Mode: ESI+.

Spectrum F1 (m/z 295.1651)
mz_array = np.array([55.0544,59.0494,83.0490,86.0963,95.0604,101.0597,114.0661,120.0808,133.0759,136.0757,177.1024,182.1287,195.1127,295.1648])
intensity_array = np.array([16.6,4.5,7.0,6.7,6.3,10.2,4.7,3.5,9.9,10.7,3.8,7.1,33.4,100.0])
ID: Ion formula C15H23N2O4+; adduct and structure open. Estimated probability 1.00. Observed at 3.4 min.
Fragment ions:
- m/z 55.0544 C4H7+
- m/z 59.0494 C3H7O+
- m/z 83.0490 C5H7O+
- m/z 86.0963 C5H12N+
- m/z 95.0604 C5H7N2+
- m/z 101.0597 C5H9O2+
- m/z 120.0808 C8H10N+
- m/z 133.0759 C8H9N2+
- m/z 136.0757 C8H10NO+
- m/z 177.1024 C10H13N2O+
- m/z 195.1127 C10H15N2O2+
- m/z 295.1648 C15H23N2O4+ (precursor)

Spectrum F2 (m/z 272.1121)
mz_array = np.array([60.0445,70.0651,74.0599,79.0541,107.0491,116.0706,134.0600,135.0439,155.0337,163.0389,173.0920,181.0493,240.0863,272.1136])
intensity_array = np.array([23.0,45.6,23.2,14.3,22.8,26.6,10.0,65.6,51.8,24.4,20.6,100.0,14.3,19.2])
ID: Ion formula C12H18NO6+; adduct and structure open. Estimated probability 0.98. Observed at 1.2 min.
Fragment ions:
- m/z 60.0445 C2H6NO+
- m/z 70.0651 C4H8N+
- m/z 74.0599 C3H8NO+
- m/z 79.0541 C6H7+
- m/z 107.0491 C7H7O+
- m/z 116.0706 C5H10NO2+
- m/z 134.0600 C8H8NO+
- m/z 135.0439 C8H7O2+
- m/z 155.0337 C7H7O4+
- m/z 163.0389 C9H7O3+
- m/z 181.0493 C9H9O4+ (C3H9NO2 lost)
- m/z 240.0863 C11H14NO5+ (CH4O lost)
- m/z 272.1136 C12H18NO6+ (precursor)

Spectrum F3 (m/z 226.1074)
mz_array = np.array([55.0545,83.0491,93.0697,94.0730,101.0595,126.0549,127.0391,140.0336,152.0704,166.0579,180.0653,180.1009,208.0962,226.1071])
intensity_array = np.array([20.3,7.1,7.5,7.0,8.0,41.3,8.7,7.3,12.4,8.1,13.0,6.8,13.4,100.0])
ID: Ion C11H16NO4+, likely [M+H]+ of C11H15NO4; structure open. Estimated probability 0.87. Observed at 1.5 min.
Fragment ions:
- m/z 55.0545 C4H7+
- m/z 83.0491 C5H7O+
- m/z 93.0697 C7H9+
- m/z 101.0595 C5H9O2+
- m/z 126.0549 C6H8NO2+
- m/z 127.0391 C6H7O3+ (C5H9NO lost)
- m/z 140.0336 C6H6NO3+ (C5H10O lost)
- m/z 152.0704 C8H10NO2+ (C3H6O2 lost)
- m/z 180.0653 C9H10NO3+ (C2H6O lost)
- m/z 180.1009 C10H14NO2+ (CH2O2 lost)
- m/z 208.0962 C11H14NO3+ (H2O lost)
- m/z 226.1071 C11H16NO4+ (precursor)
Candidates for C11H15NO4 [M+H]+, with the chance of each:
- 5-(3-hydroxy-2-methyl-4-oxo-1-pyridinyl)pentanoic acid, Cc1c(O)c(=O)ccn1CCCCC(=O)O 0.04
- Cc1cc(O)cc(=O)n1CCCCC(=O)O (in silico) 0.04
- 4-(3,4-dimethyl-2,5-dioxopyrrol-1-yl)pentanoic acid, CC1=C(C)C(=O)N(C(C)CCC(=O)O)C1=O 0.03
- none of these 0.89

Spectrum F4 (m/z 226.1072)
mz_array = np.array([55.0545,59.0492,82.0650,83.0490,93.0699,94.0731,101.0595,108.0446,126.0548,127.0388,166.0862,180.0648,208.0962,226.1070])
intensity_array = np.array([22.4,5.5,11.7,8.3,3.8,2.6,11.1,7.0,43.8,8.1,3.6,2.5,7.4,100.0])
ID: Ion formula C11H16NO4+; adduct and structure open. Estimated probability 0.99. Observed at 2.2 min.
Fragment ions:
- m/z 55.0545 C4H7+
- m/z 59.0492 C3H7O+
- m/z 82.0650 C5H8N+
- m/z 83.0490 C5H7O+
- m/z 93.0699 C7H9+
- m/z 101.0595 C5H9O2+
- m/z 108.0446 C6H6NO+
- m/z 126.0548 C6H8NO2+
- m/z 127.0388 C6H7O3+ (C5H9NO lost)
- m/z 166.0862 C9H12NO2+ (C2H4O2 lost)
- m/z 180.0648 C9H10NO3+ (C2H6O lost)
- m/z 208.0962 C11H14NO3+ (H2O lost)
- m/z 226.1070 C11H16NO4+ (precursor)

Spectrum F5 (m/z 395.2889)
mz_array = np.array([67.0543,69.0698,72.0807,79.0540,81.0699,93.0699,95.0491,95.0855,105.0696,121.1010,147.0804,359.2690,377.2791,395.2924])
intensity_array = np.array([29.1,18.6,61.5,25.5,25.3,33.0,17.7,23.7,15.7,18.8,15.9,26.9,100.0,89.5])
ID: Not annotated. Observed at 4.6 min.

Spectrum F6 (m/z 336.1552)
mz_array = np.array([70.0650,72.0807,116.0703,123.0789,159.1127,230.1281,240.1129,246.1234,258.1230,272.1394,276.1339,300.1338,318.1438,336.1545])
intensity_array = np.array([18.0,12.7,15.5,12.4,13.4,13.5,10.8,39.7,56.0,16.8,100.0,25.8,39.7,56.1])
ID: Tentative composition C16H22N3O5+. Estimated probability 0.69. Observed at 3.2 min.
Fragment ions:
- m/z 70.0650 C4H8N+
- m/z 72.0807 C4H10N+
- m/z 116.0703 C5H10NO2+
- m/z 123.0789 C6H9N3+•
- m/z 159.1127 C7H15N2O2+
- m/z 230.1281 C13H16N3O+
- m/z 240.1129 C14H14N3O+ (C2H8O4 lost)
- m/z 246.1234 C13H16N3O2+ (C3H6O3 lost)
- m/z 258.1230 C14H16N3O2+ (C2H6O3 lost)
- m/z 272.1394 C15H18N3O2+ (CH2O2 + H2O lost)
- m/z 276.1339 C14H18N3O3+ (C2H4O2 lost)
- m/z 300.1338 C16H18N3O3+ (2 H2O lost)
- m/z 318.1438 C16H20N3O4+ (H2O lost)
- m/z 336.1545 C16H22N3O5+ (precursor)

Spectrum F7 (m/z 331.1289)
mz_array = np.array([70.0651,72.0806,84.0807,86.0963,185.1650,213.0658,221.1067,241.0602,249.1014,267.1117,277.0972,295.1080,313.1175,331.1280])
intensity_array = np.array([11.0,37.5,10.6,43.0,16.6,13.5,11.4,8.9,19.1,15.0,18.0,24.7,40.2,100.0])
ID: Tentative composition C17H19N2O5+. Estimated probability 0.55. Observed at 3.8 min.
Fragment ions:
- m/z 70.0651 C4H8N+
- m/z 72.0806 C4H10N+
- m/z 84.0807 C5H10N+
- m/z 86.0963 C5H12N+
- m/z 213.0658 C12H9N2O2+
- m/z 221.1067 C15H13N2+
- m/z 241.0602 C13H9N2O3+ (C4H10O2 lost)
- m/z 249.1014 C16H13N2O+ (CH6O4 lost)
- m/z 267.1117 C16H15N2O2+ (CH2O2 + H2O lost)
- m/z 277.0972 C17H13N2O2+ (3 H2O lost)
- m/z 295.1080 C17H15N2O3+ (2 H2O lost)
- m/z 313.1175 C17H17N2O4+ (H2O lost)
- m/z 331.1280 C17H19N2O5+ (precursor)
Candidates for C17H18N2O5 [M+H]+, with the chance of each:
- CC(O)C(O)CC(O)c1nc(C(=O)O)cc2c1[nH]c1ccccc12 (in silico) 0.05
- O=C(O)c1cc2c([nH]c3ccccc32)c(C(O)CCC(O)CO)n1 (in silico) 0.03
- O=C(O)CCCc1[nH]c2ccnc3c2c1C1=CCC(O)C1OC3O 0.03
- none of these 0.89

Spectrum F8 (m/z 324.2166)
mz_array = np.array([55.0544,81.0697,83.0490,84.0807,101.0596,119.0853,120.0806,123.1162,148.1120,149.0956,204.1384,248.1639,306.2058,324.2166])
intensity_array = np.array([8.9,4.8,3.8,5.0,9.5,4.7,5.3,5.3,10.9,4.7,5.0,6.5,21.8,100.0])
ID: Ion formula C18H30NO4+; adduct and structure open. Estimated probability 0.99. Observed at 3.5 min.
Fragment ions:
- m/z 55.0544 C4H7+
- m/z 81.0697 C6H9+
- m/z 83.0490 C5H7O+
- m/z 84.0807 C5H10N+
- m/z 101.0596 C5H9O2+
- m/z 119.0853 C9H11+
- m/z 120.0806 C8H10N+
- m/z 123.1162 C9H15+
- m/z 148.1120 C10H14N+
- m/z 149.0956 C10H13O+
- m/z 204.1384 C13H18NO+
- m/z 248.1639 C15H22NO2+ (C3H8O2 lost)
- m/z 306.2058 C18H28NO3+ (H2O lost)
- m/z 324.2166 C18H30NO4+ (precursor)

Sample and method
Species: Mus musculus
Acquired on: Q Exactive
Preparation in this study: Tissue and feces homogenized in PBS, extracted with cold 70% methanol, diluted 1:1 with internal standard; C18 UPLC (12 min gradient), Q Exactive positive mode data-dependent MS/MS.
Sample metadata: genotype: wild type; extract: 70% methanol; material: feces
Dataset: BAAT knockout mouse metabolome
Tags: Mouse, bile acid, BAAT
